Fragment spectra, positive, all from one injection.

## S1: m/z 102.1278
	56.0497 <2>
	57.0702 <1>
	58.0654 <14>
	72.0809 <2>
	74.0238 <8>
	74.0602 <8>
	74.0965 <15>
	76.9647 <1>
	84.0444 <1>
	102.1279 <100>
C6H16N+; most likely C6H15N as [M+H]+. No structure assigned. Class: Organonitrogen compounds. Elutes at 1220 s.
Possible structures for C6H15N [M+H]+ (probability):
- Triethylamine, CCN(CC)CC (57%)
- hexylamine, CCCCCCN (4%)
- other (39%)
Assigned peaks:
- 57.0702 = C4H9+ loss of C2H7N
- 58.0654 = C3H8N+ loss of C3H8
- 72.0809 = C4H10N+ loss of C2H6
- 74.0965 = C4H12N+ loss of C2H4
- 102.1279 = precursor

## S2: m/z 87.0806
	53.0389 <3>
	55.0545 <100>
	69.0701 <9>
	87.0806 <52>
C5H11O+; most likely C5H10O as [M+H]+. No structure assigned. Class: Organooxygen compounds. Elutes at 1220 s.
Possible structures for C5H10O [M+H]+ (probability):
- Pentanal, CCCCC=O (6%)
- 2-Pentanone, CCCC(C)=O (5%)
- Isovaleraldehyde, CC(C)CC=O (5%)
- other (84%)
Assigned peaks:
- 55.0545 = C4H7+ loss of CH4O
- 69.0701 = C5H9+ loss of H2O
- 87.0806 = precursor

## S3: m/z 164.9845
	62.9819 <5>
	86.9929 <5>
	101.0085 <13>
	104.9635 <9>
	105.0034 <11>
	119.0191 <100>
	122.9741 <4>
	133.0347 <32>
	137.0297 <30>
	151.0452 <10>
Not annotated. Elutes at 1230 s.

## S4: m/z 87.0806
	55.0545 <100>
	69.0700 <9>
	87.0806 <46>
C5H11O+; most likely C5H10O as [M+H]+. No structure assigned. Class: Organooxygen compounds. Elutes at 1231 s.
Possible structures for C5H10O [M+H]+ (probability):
- Pentanal, CCCCC=O (6%)
- 2-Pentanone, CCCC(C)=O (5%)
- Isovaleraldehyde, CC(C)CC=O (5%)
- other (84%)
Assigned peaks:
- 55.0545 = C4H7+ loss of CH4O
- 69.0700 = C5H9+ loss of H2O
- 87.0806 = precursor

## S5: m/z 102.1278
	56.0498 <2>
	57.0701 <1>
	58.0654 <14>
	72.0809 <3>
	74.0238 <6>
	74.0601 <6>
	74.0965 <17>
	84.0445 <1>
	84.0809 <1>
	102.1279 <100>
C6H16N+; most likely C6H15N as [M+H]+. No structure assigned. Class: Organonitrogen compounds. Elutes at 1231 s.
Possible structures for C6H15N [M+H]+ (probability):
- Triethylamine, CCN(CC)CC (56%)
- hexylamine, CCCCCCN (4%)
- other (40%)
Assigned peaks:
- 57.0701 = C4H9+ loss of C2H7N
- 58.0654 = C3H8N+ loss of C3H8
- 72.0809 = C4H10N+ loss of C2H6
- 74.0965 = C4H12N+ loss of C2H4
- 102.1279 = precursor

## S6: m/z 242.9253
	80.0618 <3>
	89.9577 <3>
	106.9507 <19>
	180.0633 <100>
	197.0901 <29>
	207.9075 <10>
No annotation. Elutes at 1234 s.

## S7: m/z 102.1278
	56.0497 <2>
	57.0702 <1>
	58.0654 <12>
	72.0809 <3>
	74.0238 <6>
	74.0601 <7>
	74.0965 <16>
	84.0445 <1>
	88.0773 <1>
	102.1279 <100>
C6H16N+; most likely C6H15N as [M+H]+. No structure assigned. Class: Organonitrogen compounds. Elutes at 1242 s.
Possible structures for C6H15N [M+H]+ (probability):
- Triethylamine, CCN(CC)CC (56%)
- hexylamine, CCCCCCN (4%)
- other (40%)
Assigned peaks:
- 57.0702 = C4H9+ loss of C2H7N
- 58.0654 = C3H8N+ loss of C3H8
- 72.0809 = C4H10N+ loss of C2H6
- 74.0965 = C4H12N+ loss of C2H4
- 102.1279 = precursor

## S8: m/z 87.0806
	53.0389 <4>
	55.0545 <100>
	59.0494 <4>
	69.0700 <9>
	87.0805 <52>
C5H11O+; most likely C5H10O as [M+H]+. No structure assigned. Class: Organooxygen compounds. Elutes at 1242 s.
Possible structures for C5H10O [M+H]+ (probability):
- Pentanal, CCCCC=O (6%)
- 2-Pentanone, CCCC(C)=O (5%)
- Isovaleraldehyde, CC(C)CC=O (5%)
- other (84%)
Assigned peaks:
- 53.0389 = C4H5+ loss of CH6O
- 55.0545 = C4H7+ loss of CH4O
- 59.0494 = C3H7O+ loss of C2H4
- 69.0700 = C5H9+ loss of H2O
- 87.0805 = precursor

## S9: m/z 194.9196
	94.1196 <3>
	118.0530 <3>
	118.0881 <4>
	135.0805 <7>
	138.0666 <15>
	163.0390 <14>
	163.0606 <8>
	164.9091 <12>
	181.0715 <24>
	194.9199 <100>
Not annotated. Elutes at 1244 s.

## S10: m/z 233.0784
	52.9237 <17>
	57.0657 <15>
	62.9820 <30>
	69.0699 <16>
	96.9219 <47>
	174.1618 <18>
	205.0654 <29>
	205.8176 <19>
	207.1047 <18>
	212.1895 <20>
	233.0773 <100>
Unknown. Elutes at 1245 s.

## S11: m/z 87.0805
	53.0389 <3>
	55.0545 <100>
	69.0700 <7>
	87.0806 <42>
C5H11O+; most likely C5H10O as [M+H]+. No structure assigned. Class: Organooxygen compounds. Elutes at 1253 s.
Possible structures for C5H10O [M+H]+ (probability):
- Pentanal, CCCCC=O (6%)
- 2-Pentanone, CCCC(C)=O (5%)
- Isovaleraldehyde, CC(C)CC=O (5%)
- other (84%)
Assigned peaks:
- 55.0545 = C4H7+ loss of CH4O
- 69.0700 = C5H9+ loss of H2O
- 87.0806 = precursor

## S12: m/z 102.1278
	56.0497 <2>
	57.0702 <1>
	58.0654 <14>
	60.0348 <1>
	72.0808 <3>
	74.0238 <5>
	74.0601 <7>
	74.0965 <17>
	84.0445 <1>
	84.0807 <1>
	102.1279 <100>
C6H16N+; most likely C6H15N as [M+H]+. No structure assigned. Class: Organonitrogen compounds. Elutes at 1253 s.
Possible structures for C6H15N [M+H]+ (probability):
- Triethylamine, CCN(CC)CC (56%)
- hexylamine, CCCCCCN (4%)
- other (40%)
Assigned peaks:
- 57.0702 = C4H9+ loss of C2H7N
- 58.0654 = C3H8N+ loss of C3H8
- 72.0808 = C4H10N+ loss of C2H6
- 74.0965 = C4H12N+ loss of C2H4
- 102.1279 = precursor

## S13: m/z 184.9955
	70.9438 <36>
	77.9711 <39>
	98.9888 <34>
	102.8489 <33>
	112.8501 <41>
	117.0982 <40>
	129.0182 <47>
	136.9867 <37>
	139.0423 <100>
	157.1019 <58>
Unassigned. Elutes at 1263 s.

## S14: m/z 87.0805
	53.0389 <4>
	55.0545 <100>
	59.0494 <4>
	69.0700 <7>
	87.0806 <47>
C5H11O+; most likely C5H10O as [M+H]+. No structure assigned. Class: Organooxygen compounds. Elutes at 1264 s.
Possible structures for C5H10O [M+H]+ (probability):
- Pentanal, CCCCC=O (6%)
- 2-Pentanone, CCCC(C)=O (5%)
- Isovaleraldehyde, CC(C)CC=O (5%)
- other (84%)
Assigned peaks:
- 55.0545 = C4H7+ loss of CH4O
- 69.0700 = C5H9+ loss of H2O
- 87.0806 = precursor

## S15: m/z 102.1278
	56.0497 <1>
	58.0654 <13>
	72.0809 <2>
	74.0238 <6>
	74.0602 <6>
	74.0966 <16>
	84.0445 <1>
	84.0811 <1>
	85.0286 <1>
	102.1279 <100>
C6H16N+; most likely C6H15N as [M+H]+. No structure assigned. Class: Organonitrogen compounds. Elutes at 1265 s.
Possible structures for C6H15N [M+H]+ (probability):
- Triethylamine, CCN(CC)CC (56%)
- hexylamine, CCCCCCN (4%)
- other (40%)
Assigned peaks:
- 58.0654 = C3H8N+ loss of C3H8
- 72.0809 = C4H10N+ loss of C2H6
- 74.0966 = C4H12N+ loss of C2H4
- 102.1279 = precursor

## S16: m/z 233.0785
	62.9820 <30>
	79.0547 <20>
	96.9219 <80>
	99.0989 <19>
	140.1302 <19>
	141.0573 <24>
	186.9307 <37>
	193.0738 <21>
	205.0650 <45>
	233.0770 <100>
Unknown. Elutes at 1268 s.

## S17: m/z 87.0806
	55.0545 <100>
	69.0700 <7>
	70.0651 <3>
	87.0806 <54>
C5H11O+; most likely C5H10O as [M+H]+. No structure assigned. Class: Organooxygen compounds. Elutes at 1274 s.
Possible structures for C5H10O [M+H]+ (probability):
- Pentanal, CCCCC=O (6%)
- 2-Pentanone, CCCC(C)=O (5%)
- Isovaleraldehyde, CC(C)CC=O (5%)
- other (84%)
Assigned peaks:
- 55.0545 = C4H7+ loss of CH4O
- 69.0700 = C5H9+ loss of H2O
- 87.0806 = precursor

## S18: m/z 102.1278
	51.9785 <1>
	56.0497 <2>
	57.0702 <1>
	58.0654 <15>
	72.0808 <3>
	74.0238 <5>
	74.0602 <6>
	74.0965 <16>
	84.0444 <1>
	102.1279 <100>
C6H16N+; most likely C6H15N as [M+H]+. No structure assigned. Class: Organonitrogen compounds. Elutes at 1276 s.
Possible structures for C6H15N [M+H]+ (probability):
- Triethylamine, CCN(CC)CC (56%)
- hexylamine, CCCCCCN (4%)
- other (40%)
Assigned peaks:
- 57.0702 = C4H9+ loss of C2H7N
- 58.0654 = C3H8N+ loss of C3H8
- 72.0808 = C4H10N+ loss of C2H6
- 74.0965 = C4H12N+ loss of C2H4
- 102.1279 = precursor

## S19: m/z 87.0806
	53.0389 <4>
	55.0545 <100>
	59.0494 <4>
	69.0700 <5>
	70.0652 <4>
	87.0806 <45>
C5H11O+; most likely C5H10O as [M+H]+. No structure assigned. Class: Organooxygen compounds. Elutes at 1285 s.
Possible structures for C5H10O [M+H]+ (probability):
- Pentanal, CCCCC=O (6%)
- 2-Pentanone, CCCC(C)=O (5%)
- Isovaleraldehyde, CC(C)CC=O (5%)
- other (84%)
Assigned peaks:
- 55.0545 = C4H7+ loss of CH4O
- 59.0494 = C3H7O+ loss of C2H4
- 69.0700 = C5H9+ loss of H2O
- 87.0806 = precursor

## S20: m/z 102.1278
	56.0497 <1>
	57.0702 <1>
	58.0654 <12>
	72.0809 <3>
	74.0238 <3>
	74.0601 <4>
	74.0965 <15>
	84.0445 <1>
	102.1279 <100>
C6H16N+; most likely C6H15N as [M+H]+. No structure assigned. Class: Organonitrogen compounds. Elutes at 1287 s.
Possible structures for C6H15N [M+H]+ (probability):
- Triethylamine, CCN(CC)CC (56%)
- hexylamine, CCCCCCN (4%)
- other (40%)
Assigned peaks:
- 58.0654 = C3H8N+ loss of C3H8
- 72.0809 = C4H10N+ loss of C2H6
- 74.0965 = C4H12N+ loss of C2H4
- 102.1279 = precursor

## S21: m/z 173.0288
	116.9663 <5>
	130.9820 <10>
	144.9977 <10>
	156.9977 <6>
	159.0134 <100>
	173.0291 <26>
No confident match or formula. Elutes at 1288 s.

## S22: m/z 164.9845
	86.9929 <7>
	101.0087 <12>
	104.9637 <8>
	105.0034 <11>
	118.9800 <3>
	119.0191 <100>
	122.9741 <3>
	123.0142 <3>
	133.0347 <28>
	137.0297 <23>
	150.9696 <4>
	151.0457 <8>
No confident match or formula. Elutes at 1292 s.

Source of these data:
Mass spectrometer: Q Exactive HF
Material: river surface water
Setting: river, Luxembourg monitoring
Method: LC-HRMS Q Exactive HF, positive mode
Extract: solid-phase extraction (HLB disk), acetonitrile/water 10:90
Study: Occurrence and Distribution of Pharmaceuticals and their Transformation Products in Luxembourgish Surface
